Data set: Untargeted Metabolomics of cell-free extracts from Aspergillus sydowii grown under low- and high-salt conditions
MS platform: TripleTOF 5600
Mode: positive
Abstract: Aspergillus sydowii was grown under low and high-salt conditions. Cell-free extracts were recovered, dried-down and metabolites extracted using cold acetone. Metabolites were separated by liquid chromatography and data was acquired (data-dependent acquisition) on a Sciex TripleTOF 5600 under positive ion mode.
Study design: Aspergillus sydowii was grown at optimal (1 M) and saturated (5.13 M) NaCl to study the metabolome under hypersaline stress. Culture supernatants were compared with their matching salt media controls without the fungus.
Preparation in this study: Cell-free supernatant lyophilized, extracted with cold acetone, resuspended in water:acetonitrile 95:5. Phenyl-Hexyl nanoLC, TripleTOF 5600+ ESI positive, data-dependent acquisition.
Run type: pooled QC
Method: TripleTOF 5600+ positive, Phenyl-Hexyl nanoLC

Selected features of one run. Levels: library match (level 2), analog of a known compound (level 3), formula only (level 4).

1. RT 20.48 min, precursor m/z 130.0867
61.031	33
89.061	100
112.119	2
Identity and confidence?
The ion is C6H12NO2+. Confidence 1.00.

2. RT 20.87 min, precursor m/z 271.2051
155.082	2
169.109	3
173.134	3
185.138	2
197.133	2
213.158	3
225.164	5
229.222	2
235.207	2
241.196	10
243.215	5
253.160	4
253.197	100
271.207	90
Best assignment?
Fragments: 253.197 C19H25+, 241.196 C18H25+, 225.164 C17H21+. The ion is C19H27O+. Confidence 0.98.

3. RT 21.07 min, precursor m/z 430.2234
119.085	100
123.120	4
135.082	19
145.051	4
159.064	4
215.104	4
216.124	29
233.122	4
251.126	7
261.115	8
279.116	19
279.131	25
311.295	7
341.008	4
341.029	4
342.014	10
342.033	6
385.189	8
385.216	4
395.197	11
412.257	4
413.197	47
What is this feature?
The ion is C24H32NO6+. This ion alone may not settle the call. Confidence 0.92.

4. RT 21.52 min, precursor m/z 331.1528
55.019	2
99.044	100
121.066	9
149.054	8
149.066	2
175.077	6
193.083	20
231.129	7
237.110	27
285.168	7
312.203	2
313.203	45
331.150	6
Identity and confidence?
The ion is C19H23O5+. This ion alone may not settle the call. Confidence 0.97.

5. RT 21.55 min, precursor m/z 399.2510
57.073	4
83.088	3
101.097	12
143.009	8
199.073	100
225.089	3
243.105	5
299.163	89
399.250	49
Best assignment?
Peaks explained: 299.163 C12H28O6P+, 225.089 C8H18O5P+, 199.073 C6H16O5P+, 101.097 C6H13O+. Neutral formula C18H39O7P ([M+H]+); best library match Tri(butoxyethyl)phosphate, SMILES CCCCOCCOP(=O)(OCCOCCCC)OCCOCCCC. No standard was run, so an isomer is possible. Class: Organic phosphoric acids and derivatives.

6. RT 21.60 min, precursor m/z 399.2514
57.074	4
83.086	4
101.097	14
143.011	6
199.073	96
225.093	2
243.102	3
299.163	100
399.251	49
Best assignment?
Fragment formulas: 299.163 C12H28O6P+, 199.073 C6H16O5P+, 143.011 C2H8O5P+, 101.097 C6H13O+. C18H39O7P, seen as [M+H]+. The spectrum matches Tri(butoxyethyl)phosphate, CCCCOCCOP(=O)(OCCOCCCC)OCCOCCCC (MSI level 2). (Organic acids and derivatives > Organic phosphoric acids and derivatives)

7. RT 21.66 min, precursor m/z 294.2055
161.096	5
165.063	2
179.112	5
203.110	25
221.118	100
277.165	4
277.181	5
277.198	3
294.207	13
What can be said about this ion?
Peaks explained: 221.118 C13H17O3+, 161.096 C11H13O+. The ion is C17H28NO3+. Confidence 1.00.

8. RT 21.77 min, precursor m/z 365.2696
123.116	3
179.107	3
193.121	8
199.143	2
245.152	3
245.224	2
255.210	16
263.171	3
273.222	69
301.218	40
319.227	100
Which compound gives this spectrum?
Fragments: 319.227 C20H31O3+, 301.218 C20H29O2+, 273.222 C19H29O+, 255.210 C19H27+. The ion is C22H37O4+. Likely class: Prenol lipids. Confidence 0.99.

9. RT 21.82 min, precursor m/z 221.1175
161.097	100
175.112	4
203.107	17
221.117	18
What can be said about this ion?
Main product ions: 203.107 C13H15O2+, 175.112 C12H15O+, 161.097 C11H13O+. The ion is C13H17O3+. Confidence 1.00.

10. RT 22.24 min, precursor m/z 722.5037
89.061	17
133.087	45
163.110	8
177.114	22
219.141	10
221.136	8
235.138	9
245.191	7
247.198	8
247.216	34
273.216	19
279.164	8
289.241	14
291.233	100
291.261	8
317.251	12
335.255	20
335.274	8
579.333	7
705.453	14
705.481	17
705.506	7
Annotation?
The ion is C37H72NO12+. Confidence 0.96.

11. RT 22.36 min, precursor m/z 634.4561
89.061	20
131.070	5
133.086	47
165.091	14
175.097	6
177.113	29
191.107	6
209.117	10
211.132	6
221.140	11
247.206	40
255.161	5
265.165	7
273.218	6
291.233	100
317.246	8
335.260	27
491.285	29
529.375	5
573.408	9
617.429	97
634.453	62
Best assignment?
Tentative: Nonoxynol-9 (C33H60O10, [M+NH4]+), C(O)COCCOCCOCCOCCOCCOCCOCCOCCOc1ccc(CCCCCCCCC)cc1, or a close isomer. Belongs to Benzenoids / Phenol ethers.

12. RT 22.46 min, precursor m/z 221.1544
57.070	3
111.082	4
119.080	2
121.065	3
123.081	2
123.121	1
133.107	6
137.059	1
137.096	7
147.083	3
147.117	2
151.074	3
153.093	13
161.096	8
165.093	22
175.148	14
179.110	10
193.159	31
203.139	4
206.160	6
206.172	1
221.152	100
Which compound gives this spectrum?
Assigned ions: 193.159 C13H21O+, 175.148 C13H19+, 161.096 C11H13O+, 153.093 C9H13O2+. Ion C14H21O2+, likely [M+H]+ of C14H20O2; structure open. Confidence 0.94.
Structure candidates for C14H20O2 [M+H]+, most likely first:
  2,6-Di-tert-butyl-1,4-benzoquinone, CC(C)(C)C1=CC(=O)C=C(C(C)(C)C)C1=O (15%)
  3,5-Di-tert-butyl-o-benzoquinone, CC(C)(C)C1=CC(=O)C(=O)C(C(C)(C)C)=C1 (11%)
  CC(C)(C)C1=CC(=O)C(C(C)(C)C)=CC1=O (5%)
  other (69%)

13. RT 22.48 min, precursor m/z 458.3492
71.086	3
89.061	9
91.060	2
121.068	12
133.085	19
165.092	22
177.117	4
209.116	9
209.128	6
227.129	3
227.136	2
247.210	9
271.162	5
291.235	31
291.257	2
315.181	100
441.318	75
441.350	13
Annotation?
Main product ions: 441.318 C25H45O6+, 315.181 C16H27O6+, 165.092 C10H13O2+. Ion C25H48NO6+, likely [M+NH4]+ of C25H44O6; structure open. Likely class: Benzene and substituted derivatives. Confidence 0.98.
Structure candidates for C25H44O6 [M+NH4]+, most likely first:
  CCCCCCC(C)(C)c1ccc(OCCOCCOCCOCCOCCO)cc1 (50%)
  CCCCCCCCCc1ccc(OCCOCCOCCOCCOCCO)cc1 (6%)
  CCC(C)CCC(CC)c1ccc(OCCOCCOCCOCCOCCO)cc1 (4%)
  CCCCCC(C)(CC)c1ccc(OCCOCCOCCOCCOCCO)cc1 (4%)
  other (36%)

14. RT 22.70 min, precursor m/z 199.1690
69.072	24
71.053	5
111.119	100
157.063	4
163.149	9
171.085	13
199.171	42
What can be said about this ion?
Fragment formulas: 163.149 C12H19+, 111.119 C8H15+. The ion is C12H23O2+. Confidence 0.92.

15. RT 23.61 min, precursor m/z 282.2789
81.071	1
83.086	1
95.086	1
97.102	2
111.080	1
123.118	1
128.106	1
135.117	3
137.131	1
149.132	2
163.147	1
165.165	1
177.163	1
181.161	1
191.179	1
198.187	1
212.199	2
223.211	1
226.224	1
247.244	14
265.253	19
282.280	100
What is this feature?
Peaks explained: 265.253 C18H33O+, 247.244 C18H31+, 181.161 C12H21O+, 149.132 C11H17+, 135.117 C10H15+, 97.102 C7H13+. The ion is C18H36NO+. Likely class: Fatty Acyls. Confidence 0.99.

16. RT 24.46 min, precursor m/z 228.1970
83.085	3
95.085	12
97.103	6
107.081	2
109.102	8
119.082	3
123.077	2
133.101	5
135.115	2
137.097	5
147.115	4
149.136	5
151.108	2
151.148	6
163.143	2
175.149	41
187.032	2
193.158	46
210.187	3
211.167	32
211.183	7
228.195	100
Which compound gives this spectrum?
Assigned ions: 193.158 C13H21O+, 175.149 C13H19+, 151.148 C11H19+, 109.102 C8H13+, 97.103 C7H13+, 95.085 C7H11+. The ion is C13H26NO2+. Likely class: Fatty Acyls. Confidence 1.00.

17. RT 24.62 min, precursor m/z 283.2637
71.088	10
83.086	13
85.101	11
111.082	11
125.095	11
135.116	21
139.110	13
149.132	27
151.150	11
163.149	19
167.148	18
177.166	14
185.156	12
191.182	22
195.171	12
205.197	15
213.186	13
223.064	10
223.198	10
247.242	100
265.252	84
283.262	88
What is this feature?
Main product ions: 265.252 C18H33O+, 247.242 C18H31+. The ion is C18H35O2+. Likely class: Fatty Acyls. Confidence 1.00.

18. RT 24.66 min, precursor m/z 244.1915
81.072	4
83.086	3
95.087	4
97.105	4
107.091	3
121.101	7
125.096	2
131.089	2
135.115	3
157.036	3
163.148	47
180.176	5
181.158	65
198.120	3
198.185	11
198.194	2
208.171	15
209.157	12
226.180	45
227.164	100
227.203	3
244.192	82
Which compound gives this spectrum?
Peaks explained: 227.164 C13H23O3+, 181.158 C12H21O+. The ion is C13H26NO3+. Confidence 1.00.
Structure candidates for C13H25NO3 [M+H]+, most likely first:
  13-amino-13-oxotridecanoic acid, NC(=O)CCCCCCCCCCCC(=O)O (in silico) (11%)
  other (89%)

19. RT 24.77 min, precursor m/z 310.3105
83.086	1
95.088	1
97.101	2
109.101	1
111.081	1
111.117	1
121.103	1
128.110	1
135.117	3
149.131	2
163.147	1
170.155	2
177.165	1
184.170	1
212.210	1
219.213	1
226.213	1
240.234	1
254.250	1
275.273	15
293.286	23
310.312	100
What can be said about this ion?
Fragments: 293.286 C20H37O+, 275.273 C20H35+, 170.155 C10H20NO+, 149.131 C11H17+, 135.117 C10H15+, 97.101 C7H13+. The ion is C20H40NO+. Confidence 0.98.

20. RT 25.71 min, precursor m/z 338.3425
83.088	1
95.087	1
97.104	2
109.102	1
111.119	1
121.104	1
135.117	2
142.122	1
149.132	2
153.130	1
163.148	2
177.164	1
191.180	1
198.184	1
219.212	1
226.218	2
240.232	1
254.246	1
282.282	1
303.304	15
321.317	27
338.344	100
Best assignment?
Assigned ions: 321.317 C22H41O+, 303.304 C22H39+. The ion is C22H44NO+. Likely class: Fatty Acyls. Confidence 1.00.

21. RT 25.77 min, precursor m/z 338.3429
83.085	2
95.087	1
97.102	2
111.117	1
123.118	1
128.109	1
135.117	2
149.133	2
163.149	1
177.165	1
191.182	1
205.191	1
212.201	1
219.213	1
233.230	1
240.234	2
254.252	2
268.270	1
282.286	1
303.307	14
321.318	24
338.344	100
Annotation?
Main product ions: 321.318 C22H41O+, 303.307 C22H39+. The ion is C22H44NO+. Likely class: Fatty Acyls. Confidence 1.00.

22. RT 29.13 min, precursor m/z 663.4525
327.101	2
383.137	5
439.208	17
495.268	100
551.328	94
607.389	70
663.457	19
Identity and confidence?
The precursor loses C4H8 (butene) to 607.389. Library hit: Tris(2,4-di-tert-butylphenyl)phosphate; C42H63O4P; [M+H]+; c1(OP(=O)(Oc2ccc(C(C)(C)C)cc2C(C)(C)C)Oc2ccc(C(C)(C)C)cc2C(C)(C)C)ccc(C(C)(C)C)cc1C(C)(C)C. Class: Organic phosphoric acids and derivatives.
